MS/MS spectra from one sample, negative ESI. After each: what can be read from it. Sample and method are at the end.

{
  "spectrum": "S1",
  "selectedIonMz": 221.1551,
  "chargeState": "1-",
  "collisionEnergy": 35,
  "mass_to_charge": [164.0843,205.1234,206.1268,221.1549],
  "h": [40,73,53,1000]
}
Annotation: Ion C14H21O2-, likely [M-H]- of C14H22O2; structure open. (p = 0.99). It comes off at 4456 s.
Peak assignments: 221.1549: C14H21O2- precursor; 205.1234: C13H17O2- (CH4 lost); 164.0843: C10H12O2-•
Ranked candidates for C14H22O2 [M-H]-: 2,5-Di-tert-butylhydroquinone, CC(C)(C)c1cc(O)c(C(C)(C)C)cc1O: 33%; 2,6-Di-tert-butylhydroquinone, CC(C)(C)c1cc(O)cc(C(C)(C)C)c1O: 21%; 3,5-ditert-butylbenzene-1,2-diol, CC(C)(C)c1cc(O)c(O)c(C(C)(C)C)c1: 5%; none of these: 41%

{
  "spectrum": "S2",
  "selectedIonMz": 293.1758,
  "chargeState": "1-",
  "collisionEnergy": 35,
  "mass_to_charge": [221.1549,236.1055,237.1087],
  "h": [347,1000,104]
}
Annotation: Ion C17H25O4-, likely [M-H]- of C17H26O4; structure open. (p = 0.97). It comes off at 4453 s.
Peak assignments: 236.1055: C13H16O4-•; 221.1549: C14H21O2- (C3H4O2 lost)

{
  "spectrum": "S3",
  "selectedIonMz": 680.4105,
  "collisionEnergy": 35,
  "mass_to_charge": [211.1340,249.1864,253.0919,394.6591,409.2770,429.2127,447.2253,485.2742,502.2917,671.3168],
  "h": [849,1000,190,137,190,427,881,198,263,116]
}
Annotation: No annotation. It comes off at 5655 s.

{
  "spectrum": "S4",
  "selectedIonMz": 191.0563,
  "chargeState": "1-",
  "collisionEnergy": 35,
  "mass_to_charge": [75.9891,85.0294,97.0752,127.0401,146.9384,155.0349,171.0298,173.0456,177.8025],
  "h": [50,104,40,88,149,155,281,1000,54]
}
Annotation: Ion C7H11O6-, likely [M-H]- of C7H12O6; structure open. (p = 1.00). It comes off at 3974 s.
Peak assignments: 173.0456: C7H9O5- (H2O lost); 155.0349: C7H7O4- (2 H2O lost); 127.0401: C6H7O3- (CH2O2 + H2O lost); 85.0294: C4H5O2- (C3H6O4 lost)
Ranked candidates for C7H12O6 [M-H]-: Quinic acid, O=C(O)C1(O)CC(O)C(O)C(O)C1: 32%; 2-epi-5-epi-valiolone, O=C1CC(O)(CO)C(O)C(O)C1O: 5%; none of these: 63%

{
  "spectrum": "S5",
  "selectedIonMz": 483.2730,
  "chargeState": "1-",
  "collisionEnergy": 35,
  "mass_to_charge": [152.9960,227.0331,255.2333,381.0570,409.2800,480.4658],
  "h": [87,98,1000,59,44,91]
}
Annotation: lysophosphatidylglycerol; LPG 16:0; C22H45O9P; [M-H]-. It comes off at 4745 s.
Peak assignments: 255.2333: C16H31O2-; 227.0331: C6H12O7P-; 152.9960: C3H6O5P-

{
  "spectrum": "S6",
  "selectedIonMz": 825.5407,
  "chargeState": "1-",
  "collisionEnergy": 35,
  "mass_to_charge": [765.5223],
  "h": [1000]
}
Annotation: Unassigned. It comes off at 5078 s.

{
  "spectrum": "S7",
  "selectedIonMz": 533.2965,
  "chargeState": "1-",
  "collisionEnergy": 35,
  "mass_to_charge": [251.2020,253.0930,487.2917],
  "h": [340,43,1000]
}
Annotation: Composition C26H45O11-; not identified further. (p = 0.97). It comes off at 4667 s.
Peak assignments: 487.2917: C25H43O9- (CH2O2 lost); 253.0930: C9H17O8-; 251.2020: C16H27O2-

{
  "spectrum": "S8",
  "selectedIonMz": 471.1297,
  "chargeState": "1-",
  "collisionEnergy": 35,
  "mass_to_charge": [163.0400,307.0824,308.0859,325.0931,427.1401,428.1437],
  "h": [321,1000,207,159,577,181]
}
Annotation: Composition C24H23O10-; not identified further. (p = 1.00). It comes off at 3305 s.
Peak assignments: 427.1401: C23H23O8- (CO2 lost); 325.0931: C15H17O8- (C9H6O2 lost); 307.0824: C15H15O7- (C9H8O3 lost); 163.0400: C9H7O3-

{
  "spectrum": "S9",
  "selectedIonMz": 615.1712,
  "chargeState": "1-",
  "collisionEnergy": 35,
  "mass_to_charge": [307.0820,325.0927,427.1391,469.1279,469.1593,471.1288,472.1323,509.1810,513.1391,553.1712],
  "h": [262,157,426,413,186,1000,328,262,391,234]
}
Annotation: Ion C30H31O14-, likely [M-H]- of C30H32O14; structure open. (p = 0.95). It comes off at 3382 s.
Peak assignments: 553.1712: C29H29O11- (CH2O3 lost); 513.1391: C26H25O11- (C4H6O3 lost); 509.1810: C28H29O9- (C2H2O5 lost); 471.1288: C24H23O10- (C6H8O4 lost); 469.1279: C28H21O7- (C2H10O7 lost); 427.1391: C23H23O8- (C7H8O6 lost); 325.0927: C15H17O8-; 307.0820: C15H15O7-
Ranked candidates for C30H32O14 [M-H]-: CC(O)(CC(=O)O)CC(=O)OCC1OC(OC(=O)C=Cc2ccc(O)cc2)C(OC(=O)C=Cc2ccc(O)cc2)C(O)C1O (in silico): 13%; none of these: 87%

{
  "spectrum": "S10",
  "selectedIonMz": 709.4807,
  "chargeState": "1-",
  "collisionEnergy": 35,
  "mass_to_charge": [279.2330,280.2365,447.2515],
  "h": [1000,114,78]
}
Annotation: Ion C40H70O8P-, likely [M-H]- of C40H71O8P; structure open. Likely class: Glycerophospholipids. (p = 0.99). It comes off at 5186 s.
Peak assignments: 447.2515: C22H40O7P-; 279.2330: C18H31O2-
Ranked candidates for C40H71O8P [M-H]-: CCC=CCC=CCC=CCCCCCCCC(=O)OC(COC(=O)CCCCCCCC=CCCCCCCCC)COP(=O)(O)OC: 25%; CCC=CCC=CCC=CCCCCCCCCCC(=O)OC(COC(=O)CCCCCCCC=CCCCCCC)COP(=O)(O)OC: 7%; CCCCC=CCC=CCCCCCCCC(=O)OCC(COP(=O)(O)OCC)OC(=O)CCCCCCCC=CCC=CCCCCC: 6%; CCCC=CCC=CCCCCCCCC(=O)OCC(COP(=O)(O)OCCC)OC(=O)CCCCCCCC=CCC=CCCCCC: 4%; none of these: 58%

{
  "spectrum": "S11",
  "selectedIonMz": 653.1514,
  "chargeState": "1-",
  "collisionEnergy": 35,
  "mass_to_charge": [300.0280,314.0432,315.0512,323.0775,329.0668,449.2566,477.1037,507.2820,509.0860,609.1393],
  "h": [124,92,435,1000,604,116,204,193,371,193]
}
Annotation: Composition C32H29O15-; not identified further. Likely class: Flavonoids. (p = 0.96). It comes off at 3342 s.
Peak assignments: 509.0860: C29H17O9- (C3H12O6 lost); 477.1037: C22H21O12- (C10H8O3 lost); 329.0668: C17H13O7-; 323.0775: C15H15O8-; 315.0512: C16H11O7-; 300.0280: C15H8O7-•

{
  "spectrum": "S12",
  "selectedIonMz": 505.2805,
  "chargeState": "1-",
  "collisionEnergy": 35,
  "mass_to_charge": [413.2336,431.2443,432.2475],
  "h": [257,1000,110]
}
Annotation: Composition C28H41O8-; not identified further. (p = 0.98). It comes off at 4636 s.
Peak assignments: 431.2443: C25H35O6- (C3H6O2 lost); 413.2336: C25H33O5- (C3H8O3 lost)

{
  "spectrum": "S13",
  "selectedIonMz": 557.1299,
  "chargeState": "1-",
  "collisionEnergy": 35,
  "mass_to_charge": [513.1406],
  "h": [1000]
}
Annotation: Ion C27H25O13-, likely [M-H]- of C27H26O13; structure open. (p = 0.74). It comes off at 3727 s.
Peak assignments: 513.1406: C26H25O11- (CO2 lost)

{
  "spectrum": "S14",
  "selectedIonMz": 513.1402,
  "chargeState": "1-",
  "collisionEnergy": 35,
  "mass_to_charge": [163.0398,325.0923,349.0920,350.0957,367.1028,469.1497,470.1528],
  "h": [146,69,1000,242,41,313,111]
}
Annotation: Composition C26H25O11-; not identified further. (p = 0.99). It comes off at 3418 s.
Peak assignments: 469.1497: C25H25O9- (CO2 lost); 367.1028: C17H19O9- (C9H6O2 lost); 349.0920: C17H17O8- (C9H8O3 lost); 325.0923: C15H17O8- (C11H8O3 lost); 163.0398: C9H7O3-

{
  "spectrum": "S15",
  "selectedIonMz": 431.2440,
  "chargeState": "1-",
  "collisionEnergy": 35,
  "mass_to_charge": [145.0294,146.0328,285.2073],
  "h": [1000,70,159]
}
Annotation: Ion C25H35O6-, likely [M-H]- of C25H36O6; structure open. (p = 0.99). It comes off at 4970 s.
Peak assignments: 285.2073: C16H29O4- (C9H6O2 lost); 145.0294: C9H5O2-

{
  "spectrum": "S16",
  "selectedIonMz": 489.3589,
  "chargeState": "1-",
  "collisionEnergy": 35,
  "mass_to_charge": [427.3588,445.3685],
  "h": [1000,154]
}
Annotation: Composition C30H49O5-; not identified further. (p = 0.95). It comes off at 5862 s.
Peak assignments: 445.3685: C29H49O3- (CO2 lost); 427.3588: C29H47O2- (CH2O3 lost)

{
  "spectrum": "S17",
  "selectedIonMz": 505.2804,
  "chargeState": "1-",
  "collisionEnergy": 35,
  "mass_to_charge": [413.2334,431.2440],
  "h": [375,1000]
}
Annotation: Composition C28H41O8-; not identified further. (p = 0.98). It comes off at 4689 s.
Peak assignments: 431.2440: C25H35O6- (C3H6O2 lost); 413.2334: C25H33O5- (C3H8O3 lost)

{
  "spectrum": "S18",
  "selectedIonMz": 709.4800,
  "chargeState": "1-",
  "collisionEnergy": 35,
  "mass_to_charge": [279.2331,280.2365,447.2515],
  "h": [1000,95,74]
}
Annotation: Ion C40H70O8P-, likely [M-H]- of C40H71O8P; structure open. Likely class: Glycerophospholipids. (p = 0.99). It comes off at 5254 s.
Peak assignments: 447.2515: C22H40O7P-; 279.2331: C18H31O2-
Ranked candidates for C40H71O8P [M-H]-: CCC=CCC=CCC=CCCCCCCCC(=O)OC(COC(=O)CCCCCCCC=CCCCCCCCC)COP(=O)(O)OC: 25%; CCC=CCC=CCC=CCCCCCCCCCC(=O)OC(COC(=O)CCCCCCCC=CCCCCCC)COP(=O)(O)OC: 7%; CCCCC=CCC=CCCCCCCCC(=O)OCC(COP(=O)(O)OCC)OC(=O)CCCCCCCC=CCC=CCCCCC: 6%; CCCC=CCC=CCCCCCCCC(=O)OCC(COP(=O)(O)OCCC)OC(=O)CCCCCCCC=CCC=CCCCCC: 4%; none of these: 58%

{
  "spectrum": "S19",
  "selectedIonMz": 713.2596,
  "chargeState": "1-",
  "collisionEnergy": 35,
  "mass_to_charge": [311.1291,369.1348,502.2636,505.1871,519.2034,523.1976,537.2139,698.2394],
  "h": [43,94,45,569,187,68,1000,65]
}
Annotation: Ion C40H41O12-, likely [M-H]- of C40H42O12; structure open. (p = 0.91). It comes off at 4611 s.
Peak assignments: 537.2139: C30H33O9- (C10H8O3 lost); 523.1976: C29H31O9- (C11H10O3 lost); 519.2034: C30H31O8- (C10H10O4 lost); 505.1871: C29H29O8-; 369.1348: C21H21O6-; 311.1291: C19H19O4-
Ranked candidates for C40H42O12 [M-H]-: COc1cc(C=CC(=O)OCC(Cc2ccc(O)c(OC)c2)C(COC(=O)C=Cc2ccc(O)c(OC)c2)Cc2ccc(O)c(OC)c2)ccc1O: 47%; COc1ccc(C=CC(=O)OCC(Cc2ccc(O)c(OC)c2)C(COC(=O)C=Cc2ccc(O)c(OC)c2)Cc2ccc(O)c(OC)c2)cc1O: 4%; none of these: 49%

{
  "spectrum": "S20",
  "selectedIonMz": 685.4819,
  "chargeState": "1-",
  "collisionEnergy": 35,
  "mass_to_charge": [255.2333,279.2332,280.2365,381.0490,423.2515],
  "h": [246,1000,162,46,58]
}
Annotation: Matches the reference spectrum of *OCC(COP(=O)(O)OC)O* with * = 2 chains, 34:2 in total: C38H71O8P, ion [M-H]-. It comes off at 5300 s.
Peak assignments: 423.2515: C20H40O7P-; 279.2332: C18H31O2-; 255.2333: C16H31O2-

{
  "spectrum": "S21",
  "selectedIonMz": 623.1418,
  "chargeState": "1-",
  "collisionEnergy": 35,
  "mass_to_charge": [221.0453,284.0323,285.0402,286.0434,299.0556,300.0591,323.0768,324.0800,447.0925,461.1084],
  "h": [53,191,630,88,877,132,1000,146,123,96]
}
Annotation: Composition C31H27O14-; not identified further. Likely class: Flavonoids. (p = 0.99). It comes off at 3288 s.
Peak assignments: 461.1084: C22H21O11- (C9H6O3 lost); 447.0925: C21H19O11- (C10H8O3 lost); 323.0768: C15H15O8-; 299.0556: C16H11O6-; 285.0402: C15H9O6-; 284.0323: C15H8O6-•; 221.0453: C11H9O5-

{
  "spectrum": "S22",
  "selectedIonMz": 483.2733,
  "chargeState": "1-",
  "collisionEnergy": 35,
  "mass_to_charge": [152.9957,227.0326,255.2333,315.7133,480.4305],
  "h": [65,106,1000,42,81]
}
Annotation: Fragments are those of a lysophosphatidylglycerol. Mass fits LPG 16:0, C22H45O9P, as [M-H]-. It comes off at 4801 s.
Peak assignments: 255.2333: C16H31O2-; 227.0326: C6H12O7P-; 152.9957: C3H6O5P-

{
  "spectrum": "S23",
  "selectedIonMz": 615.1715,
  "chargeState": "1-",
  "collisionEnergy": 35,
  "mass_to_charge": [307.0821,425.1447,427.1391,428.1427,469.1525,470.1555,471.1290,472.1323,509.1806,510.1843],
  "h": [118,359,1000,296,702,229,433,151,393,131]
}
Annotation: Ion C30H31O14-, likely [M-H]- of C30H32O14; structure open. (p = 0.93). It comes off at 3334 s.
Peak assignments: 509.1806: C28H29O9- (C2H2O5 lost); 471.1290: C24H23O10- (C6H8O4 lost); 469.1525: C25H25O9- (C5H6O5 lost); 427.1391: C23H23O8- (C7H8O6 lost); 425.1447: C20H25O10- (C10H6O4 lost); 307.0821: C15H15O7-

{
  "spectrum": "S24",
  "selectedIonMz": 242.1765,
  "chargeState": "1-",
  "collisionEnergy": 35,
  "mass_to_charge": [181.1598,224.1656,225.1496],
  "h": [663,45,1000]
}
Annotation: Ion C13H24NO3-, likely [M-H]- of C13H25NO3; structure open. (p = 1.00). It comes off at 3773 s.
Peak assignments: 225.1496: C13H21O3- (NH3 lost); 224.1656: C13H22NO2- (H2O lost); 181.1598: C12H21O- (CH3NO2 lost)
Ranked candidates for C13H25NO3 [M-H]-: 13-amino-13-oxotridecanoic acid, NC(=O)CCCCCCCCCCCC(=O)O (in silico): 17%; none of these: 83%

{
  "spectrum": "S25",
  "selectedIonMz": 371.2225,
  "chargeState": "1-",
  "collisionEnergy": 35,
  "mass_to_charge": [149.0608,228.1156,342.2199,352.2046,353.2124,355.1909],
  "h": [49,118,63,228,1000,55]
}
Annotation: Composition C23H31O4-; not identified further. (p = 0.97). It comes off at 5010 s.
Peak assignments: 355.1909: C22H27O4- (CH4 lost); 353.2124: C23H29O3- (H2O lost); 352.2046: C23H28O3-•; 228.1156: C15H16O2-•; 149.0608: C9H9O2-

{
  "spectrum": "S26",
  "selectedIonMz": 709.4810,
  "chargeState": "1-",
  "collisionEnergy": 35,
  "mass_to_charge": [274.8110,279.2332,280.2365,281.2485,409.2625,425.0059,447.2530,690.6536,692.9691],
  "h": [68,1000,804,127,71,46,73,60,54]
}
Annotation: Ion C40H70O8P-, likely [M-H]- of C40H71O8P; structure open. Likely class: Glycerophospholipids. (p = 1.00). It comes off at 5674 s.
Peak assignments: 447.2530: C22H40O7P-; 281.2485: C18H33O2-; 279.2332: C18H31O2-
Ranked candidates for C40H71O8P [M-H]-: CCCCCC=CCC=CCCCCCCCC(=O)OCC(COP(=O)(O)OC)OC(=O)CCCCCCCC=CCC=CCCCCC: 17%; CCCCC=CCC=CCCCCCCCC(=O)OCC(COP(=O)(O)OCC)OC(=O)CCCCCCCC=CCC=CCCCCC: 7%; CCCC=CCC=CCCCCCCCC(=O)OCC(COP(=O)(O)OCCC)OC(=O)CCCCCCCC=CCC=CCCCCC: 5%; none of these: 71%

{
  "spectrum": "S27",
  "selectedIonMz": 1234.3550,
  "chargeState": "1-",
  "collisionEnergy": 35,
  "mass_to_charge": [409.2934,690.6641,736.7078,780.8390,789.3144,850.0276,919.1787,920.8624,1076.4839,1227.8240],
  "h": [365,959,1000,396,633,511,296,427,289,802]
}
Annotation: No confident match or formula. It comes off at 3398 s.

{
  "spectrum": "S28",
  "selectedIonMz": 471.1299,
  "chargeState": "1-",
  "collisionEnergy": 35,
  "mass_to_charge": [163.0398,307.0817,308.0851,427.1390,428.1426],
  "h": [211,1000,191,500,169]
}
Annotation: Composition C24H23O10-; not identified further. (p = 1.00). It comes off at 3365 s.
Peak assignments: 427.1390: C23H23O8- (CO2 lost); 307.0817: C15H15O7- (C9H8O3 lost); 163.0398: C9H7O3-

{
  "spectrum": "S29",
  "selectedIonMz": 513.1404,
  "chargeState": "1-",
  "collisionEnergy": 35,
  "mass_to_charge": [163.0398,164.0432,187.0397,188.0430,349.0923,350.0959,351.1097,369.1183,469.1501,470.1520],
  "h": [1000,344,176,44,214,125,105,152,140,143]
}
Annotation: Composition C26H25O11-; not identified further. (p = 0.93). It comes off at 3352 s.
Peak assignments: 469.1501: C25H25O9- (CO2 lost); 351.1097: C17H19O8- (C9H6O3 lost); 350.0959: C24H14O3-•; 349.0923: C17H17O8- (C9H8O3 lost); 187.0397: C11H7O3-; 163.0398: C9H7O3-

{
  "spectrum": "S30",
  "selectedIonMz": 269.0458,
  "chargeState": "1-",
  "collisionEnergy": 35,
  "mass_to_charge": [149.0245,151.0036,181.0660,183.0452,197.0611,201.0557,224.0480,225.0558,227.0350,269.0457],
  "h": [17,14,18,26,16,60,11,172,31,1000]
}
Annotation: Composition C15H9O5-; not identified further. May be an in-source fragment. (p = 1.00). It comes off at 3810 s.
Peak assignments: 269.0457: C15H9O5- precursor; 227.0350: C13H7O4- (C2H2O lost); 225.0558: C14H9O3- (CO2 lost); 197.0611: C13H9O2- (C2O3 lost); 183.0452: C12H7O2- (C3H2O3 lost); 181.0660: C13H9O- (C2O4 lost); 149.0245: C8H5O3- (C7H4O2 lost)

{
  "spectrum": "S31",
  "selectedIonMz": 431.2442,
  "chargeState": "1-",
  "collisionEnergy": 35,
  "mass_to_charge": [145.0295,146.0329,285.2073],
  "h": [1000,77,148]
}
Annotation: Ion C25H35O6-, likely [M-H]- of C25H36O6; structure open. (p = 0.99). It comes off at 5032 s.
Peak assignments: 285.2073: C16H29O4- (C9H6O2 lost); 145.0295: C9H5O2-

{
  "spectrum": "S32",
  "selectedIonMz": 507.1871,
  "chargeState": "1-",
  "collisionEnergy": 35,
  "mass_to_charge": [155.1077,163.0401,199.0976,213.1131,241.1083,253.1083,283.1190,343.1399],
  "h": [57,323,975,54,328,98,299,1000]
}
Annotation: Ion C25H31O11-, likely [M-H]- of C25H32O11; structure open. (p = 0.90). It comes off at 3294 s.
Peak assignments: 343.1399: C16H23O8- (C9H8O3 lost); 283.1190: C14H19O6-; 253.1083: C13H17O5-; 241.1083: C12H17O5-; 213.1131: C11H17O4-; 199.0976: C10H15O4-; 163.0401: C9H7O3-; 155.1077: C9H15O2-

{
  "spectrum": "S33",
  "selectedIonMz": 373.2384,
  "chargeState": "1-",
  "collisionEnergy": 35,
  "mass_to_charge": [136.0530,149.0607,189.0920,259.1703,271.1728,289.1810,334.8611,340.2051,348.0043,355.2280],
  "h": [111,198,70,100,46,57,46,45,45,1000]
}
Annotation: Composition C23H33O4-; not identified further. (p = 1.00). It comes off at 5066 s.
Peak assignments: 355.2280: C23H31O3- (H2O lost); 289.1810: C18H25O3- (C5H8O lost); 259.1703: C17H23O2- (C6H10O2 lost); 189.0920: C12H13O2- (C11H20O2 lost); 149.0607: C9H9O2-; 136.0530: C8H8O2-•

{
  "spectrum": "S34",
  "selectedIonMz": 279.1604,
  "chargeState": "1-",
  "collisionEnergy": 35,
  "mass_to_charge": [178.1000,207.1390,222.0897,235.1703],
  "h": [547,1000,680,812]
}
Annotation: Ion C16H23O4-, likely [M-H]- of C16H24O4; structure open. (p = 0.98). It comes off at 4670 s.
Peak assignments: 235.1703: C15H23O2- (CO2 lost); 222.0897: C12H14O4-•; 207.1390: C13H19O2- (C3H4O2 lost); 178.1000: C11H14O2-•

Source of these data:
Listed for the study as a whole: Petroselinum crispum, blank sample
Acquired on: LTQ-FT (Thermo Fisher Scientific)
Run details: treatment: greenhouse grown, 15N labeled; tissue: shoot; cultivar: Paramount; organism: Petroselinum crispum
Study: LC-MS analysis of parsley
Repository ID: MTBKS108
